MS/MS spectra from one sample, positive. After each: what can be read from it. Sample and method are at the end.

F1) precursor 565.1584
159.091 26
295.061 56 C17H11O5+
307.060 39 C18H11O5+
325.071 75 C18H13O6+
337.071 46 C19H13O6+
349.069 52
361.071 30
379.084 100 C14H19O12+
380.087 25
391.082 62
397.095 22
403.077 28 C23H15O7+
409.093 52 C15H21O13+
410.092 22
415.081 23 C24H15O7+
421.096 27 C16H21O13+
427.105 41
433.093 40
445.094 28
451.102 22 C24H19O9+
493.115 21 C26H21O10+
511.121 24 C26H23O11+
Result: Isoschaftoside, O=c1cc(-c2ccc(O)cc2)oc2c(C3OC(CO)C(O)C(O)C3O)c(O)c(C3OCC(O)C(O)C3O)c(O)c12 or a close isomer (C26H28O14, [M+H]+). It comes off at 3.3 min.
Possible structures for C26H28O14 [M+H]+ (probability): Schaftoside, O=c1cc(-c2ccc(O)cc2)oc2c(C3OCC(O)C(O)C3O)c(O)c(C3OC(CO)C(O)C(O)C3O)c(O)c12: 0.30 | Isoschaftoside, O=c1cc(-c2ccc(O)cc2)oc2c(C3OC(CO)C(O)C(O)C3O)c(O)c(C3OCC(O)C(O)C3O)c(O)c12: 0.29 | Apigenin 6-C-glucoside 8-C-arabinoside, O=c1cc(-c2ccc(O)cc2)oc2c(C3OC(CO)C(O)C3O)c(O)c(C3OC(CO)C(O)C(O)C3O)c(O)c12: 0.06 | O=c1cc(-c2ccc(O)cc2)oc2c(C3OC(CO)C(O)C(O)C3O)c(O)c(C3OC(CO)C(O)C3O)c(O)c12: 0.04 | something else: 0.31

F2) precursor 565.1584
295.062 43 C17H11O5+
307.059 27 C18H11O5+
325.071 65 C18H13O6+
326.073 19
337.072 63 C19H13O6+
349.072 63 C13H17O11+
355.079 21 C19H15O7+
361.073 36 C14H17O11+
363.087 29
379.082 71 C14H19O12+
380.085 22
391.081 83
392.085 22
409.093 100 C15H21O13+
410.095 25
421.094 20
427.103 52
433.093 34
463.103 21
481.115 27 C25H21O10+
493.112 21 C26H21O10+
511.123 36 C26H23O11+
Result: Isoschaftoside, O=c1cc(-c2ccc(O)cc2)oc2c(C3OC(CO)C(O)C(O)C3O)c(O)c(C3OCC(O)C(O)C3O)c(O)c12 or a close isomer (C26H28O14, [M+H]+). It comes off at 3.4 min.
Possible structures for C26H28O14 [M+H]+ (probability): Schaftoside, O=c1cc(-c2ccc(O)cc2)oc2c(C3OCC(O)C(O)C3O)c(O)c(C3OC(CO)C(O)C(O)C3O)c(O)c12: 0.30 | Isoschaftoside, O=c1cc(-c2ccc(O)cc2)oc2c(C3OC(CO)C(O)C(O)C3O)c(O)c(C3OCC(O)C(O)C3O)c(O)c12: 0.29 | Apigenin 6-C-glucoside 8-C-arabinoside, O=c1cc(-c2ccc(O)cc2)oc2c(C3OC(CO)C(O)C3O)c(O)c(C3OC(CO)C(O)C(O)C3O)c(O)c12: 0.06 | O=c1cc(-c2ccc(O)cc2)oc2c(C3OC(CO)C(O)C(O)C3O)c(O)c(C3OC(CO)C(O)C3O)c(O)c12: 0.04 | something else: 0.31

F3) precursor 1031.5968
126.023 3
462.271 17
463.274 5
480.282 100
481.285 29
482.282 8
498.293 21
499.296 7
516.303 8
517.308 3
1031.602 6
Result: Composition C52H91N2O14S2+; not identified further. It comes off at 3.9 min.
Possible structures for C26H45NO7S [2M+H]+ (probability): taurohyocholic acid, CC(CCC(=O)NCCS(=O)(=O)O)C1CCC2C3C(O)C(O)C4CC(O)CCC4(C)C3CCC12C: 0.30 | Taurocholic acid, CC(CCC(=O)NCCS(=O)(=O)O)C1CCC2C3C(O)CC4CC(O)CCC4(C)C3CC(O)C12C: 0.10 | something else: 0.60

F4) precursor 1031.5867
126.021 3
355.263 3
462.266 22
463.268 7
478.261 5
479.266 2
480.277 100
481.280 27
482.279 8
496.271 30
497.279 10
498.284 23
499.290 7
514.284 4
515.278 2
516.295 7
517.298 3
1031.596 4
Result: Composition C52H91N2O14S2+; not identified further. Likely class: Steroids and steroid derivatives. It comes off at 4.2 min.
Possible structures for C26H45NO7S [2M+H]+ (probability): taurohyocholic acid, CC(CCC(=O)NCCS(=O)(=O)O)C1CCC2C3C(O)C(O)C4CC(O)CCC4(C)C3CCC12C: 0.30 | Taurocholic acid, CC(CCC(=O)NCCS(=O)(=O)O)C1CCC2C3C(O)CC4CC(O)CCC4(C)C3CC(O)C12C: 0.13 | something else: 0.57

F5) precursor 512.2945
86.105 4
95.011 3
98.983 7 H4O4P+
104.105 8 C5H14NO+
106.053 5
124.996 8
160.036 4
173.019 5 C3H10O6P+
175.150 3
184.071 100
263.238 8 C18H31O+
271.253 3
294.182 3
327.285 24 C20H39O3+
328.293 13
329.291 4
339.285 3
340.278 5
Result: Composition C23H47NO9P+; not identified further. It comes off at 6.8 min.

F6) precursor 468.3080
84.078 3
95.060 3
98.985 9 H4O4P+
103.079 2
137.122 3
155.007 6
165.162 2
173.020 5 C3H10O6P+
216.066 2
229.968 3
296.231 3
296.292 18 C19H38NO+
297.300 2
327.288 100 C20H39O3+
328.287 13 C19H38NO3+
329.294 4
Result: Composition C22H47NO7P+; not identified further. It comes off at 6.9 min.

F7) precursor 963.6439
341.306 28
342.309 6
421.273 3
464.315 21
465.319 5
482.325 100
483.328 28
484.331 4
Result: Composition C46H97N2O14P2+; not identified further. It comes off at 7.2 min.

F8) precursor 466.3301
84.081 3
98.984 6 H4O4P+
155.012 9
294.316 100 C20H40N+
295.319 19
312.327 17 C20H42NO+
313.328 4
392.293 5 C20H43NO4P+
Result: C23H49NO6P+; most likely C23H48NO6P as [M+H]+. No structure assigned. It comes off at 7.4 min.
Possible structures for C23H48NO6P [M+H]+ (probability): CCCCCCCCC=CCCCCCCCCNCCOP(=O)(O)OCC(O)CO (in silico): 0.09 | something else: 0.91

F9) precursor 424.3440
85.029 100 C4H5O2+
95.090 13
103.040 6 C4H7O3+
107.089 6
109.101 9 C8H13+
113.000 38
123.104 7
125.098 6 C8H13O+
129.091 6 C7H13O2+
137.085 6
138.076 5 C4H12NO4+
144.099 27
147.119 9
161.131 8 C12H17+
162.980 5
169.029 7
187.036 5
201.148 6 C11H21O3+
241.142 7 C13H21O4+
244.093 5
313.275 14 C19H37O3+
424.346 18 precursor
Result: Composition C25H46NO4+; not identified further. It comes off at 7.6 min.

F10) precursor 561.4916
95.086 65 C7H11+
97.101 47 C7H13+
109.101 87 C8H13+
111.118 43 C8H15+
119.085 39 C9H11+
121.103 38 C9H13+
123.118 49 C9H15+
133.103 67 C10H13+
135.117 43 C10H15+
137.132 38 C10H17+
147.117 63 C11H15+
149.131 40 C11H17+
151.114 32
161.135 57
163.147 29 C12H19+
165.128 41 C11H17O+
175.149 47 C13H19+
179.141 41 C12H19O+
189.163 46 C14H21+
245.226 100 C18H29+
263.239 77 C18H31O+
561.493 35 precursor
Result: Composition C36H65O4+; not identified further. It comes off at 8.3 min.

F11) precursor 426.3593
85.029 100 C4H5O2+
91.049 5
95.087 8
97.100 6 C7H13+
105.064 7
107.086 5 C8H11+
109.104 5
119.087 13 C9H11+
120.081 15 C8H10N+
121.103 9
129.080 6
131.082 10
135.113 7
144.102 32 C7H14NO2+
161.137 7
165.130 4
166.082 6
189.165 5 C14H21+
195.174 6 C13H23O+
265.258 7
367.288 5 C22H39O4+
426.360 26 precursor
Result: Composition C25H48NO4+; not identified further. It comes off at 8.3 min.

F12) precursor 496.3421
104.107 28 C5H14NO+
124.999 10 C2H6O4P+
127.013 5
132.105 5
134.104 6
140.063 13
141.074 5
155.019 4
155.133 4
166.049 5 C8H8NO3+
184.075 100
185.076 10
189.167 5
258.111 4
337.253 6 C17H38O4P+
480.350 4
Result: Composition C24H51NO7P+; not identified further. It comes off at 8.4 min.

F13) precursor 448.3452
91.053 8 C7H7+
95.049 3
95.085 3
98.976 2
110.103 2
118.088 3
119.051 11 C8H7O+
121.073 2
123.044 24 C7H7O2+
136.076 100 C8H10NO+
137.077 7
147.044 9 C9H7O2+
148.047 2
165.055 52 C9H9O3+
166.063 7 C12H8N+
170.113 2
182.082 19 C9H12NO3+
311.277 2
Result: Composition C27H46NO4+; not identified further. It comes off at 8.4 min.

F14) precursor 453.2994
95.086 13 C7H11+
109.103 4
112.089 4
112.999 100
120.082 8
122.103 4
125.131 5 C9H17+
138.858 4
139.123 4
169.029 72
323.296 4
341.244 4
341.304 55
341.654 4
342.310 18
343.311 5
Result: Composition C27H42NaO4+; not identified further. This ion alone may not settle the call. It comes off at 8.5 min.

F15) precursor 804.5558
86.097 13 C5H12N+
146.982 98
184.074 100
185.071 7
337.280 6
452.323 9
465.231 6
475.287 6
599.504 9
600.516 7
603.535 8
619.475 9
621.488 36
622.494 14
623.508 11
625.516 22
743.471 9
745.485 37 C41H71NaO8P+
746.488 17
749.502 16 C41H75NaO8P+
802.534 11
804.555 41 precursor
Result: Composition C44H80NNaO8P+; not identified further. Likely class: Glycerophospholipids. It comes off at 8.7 min.

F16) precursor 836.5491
89.062 7
107.088 5
155.013 5
165.165 5 C12H21+
175.150 6 C13H19+
184.075 100
185.075 7
203.108 5 C13H15O2+
203.148 5
208.014 5 C9H7NO3P+
337.272 54 C21H37O3+
338.279 8 C17H41NO3P+
339.289 7 C21H39O3+
385.280 25
386.278 7 C21H41NO3P+
478.375 5
505.239 6
575.471 4
651.571 5 C44H75O3+
773.555 5
832.536 4
834.618 9
Result: [M+H]+ of PS 40:6, C46H78NO10P. It comes off at 8.9 min.

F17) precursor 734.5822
184.074 23
185.084 5
264.270 34 C18H34N+
265.255 16 C18H33O+
270.284 4
272.262 13
282.281 81 C18H36NO+
283.284 19
300.288 29 C18H38NO2+
301.296 8
314.266 6 C18H36NO3+
318.303 14 C18H40NO3+
518.495 6
536.507 22 C34H66NO3+
537.515 5
538.505 4
554.520 100 C34H68NO4+
555.524 32
556.527 9
572.528 27 C34H70NO5+
573.536 16
574.540 5
Result: C40H80NO10+; most likely C40H79NO10 as [M+H]+. No structure assigned. It comes off at 9.8 min.

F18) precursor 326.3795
184.207 15 C12H26N+
186.223 100 C12H28N+
187.226 19
326.378 81 precursor
Result: Didecyl-dimethylammonium, CCCCCCCCCC[N+](C)(C)CCCCCCCCCC or a close isomer (C22H48N, [M]+). It comes off at 10.0 min.
Possible structures for C22H48N [M]+ (probability): Didecyl-dimethylammonium, CCCCCCCCCC[N+](C)(C)CCCCCCCCCC: 0.96 | something else: 0.04

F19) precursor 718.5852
184.072 6
233.168 7
239.235 7 C16H31O+
256.265 11 C16H34NO+
257.263 6
264.269 23 C18H34N+
265.269 15
282.279 58 C18H36NO+
283.284 10
300.289 49 C18H38NO2+
313.277 6
318.304 41
319.310 6
520.507 21 C34H66NO2+
538.519 100 C34H68NO3+
539.530 31
540.520 10
556.524 16 C34H70NO4+
557.538 11
558.531 8
575.509 30 C37H67O4+
576.503 8
Result: C40H80NO9+; most likely C40H79NO9 as [M+H]+. No structure assigned. It comes off at 10.1 min.

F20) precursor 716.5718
211.208 3
252.264 15
253.273 4
254.252 4
264.218 3
264.270 100 C18H34N+
265.273 12
266.270 3
272.264 6
282.256 3
282.282 8
283.291 4
506.444 3
506.498 4 C33H64NO2+
518.494 16 C34H64NO2+
519.490 5 C38H63+
521.511 3
536.496 10
537.504 7 C38H65O+
575.508 5 C37H67O4+
576.507 3
698.559 4
Result: C40H78NO9+; most likely C40H77NO9 as [M+H]+. No structure assigned. It comes off at 10.3 min.

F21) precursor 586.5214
95.084 5 C7H11+
117.067 6
155.086 7 C12H11+
164.920 7
179.183 6
189.160 5
252.263 15
253.267 7
264.267 100 C18H34N+
265.270 14
266.280 11
282.282 8 C18H36NO+
283.284 5
558.022 5
Result: C38H68NO3+; most likely C38H67NO3 as [M+H]+. No structure assigned. It comes off at 10.8 min.

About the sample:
Organism or sample type: Mus musculus
MS platform: maXis
Background: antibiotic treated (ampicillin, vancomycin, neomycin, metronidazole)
Extract: methanol-water (7:3)
Material: jejunum
Method: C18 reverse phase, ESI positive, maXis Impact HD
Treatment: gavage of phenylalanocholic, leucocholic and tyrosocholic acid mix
Health: healthy
Project: Antibiotic Mice All Tissue
Keywords: Antibiotics, Bile Acids, Mice tissue
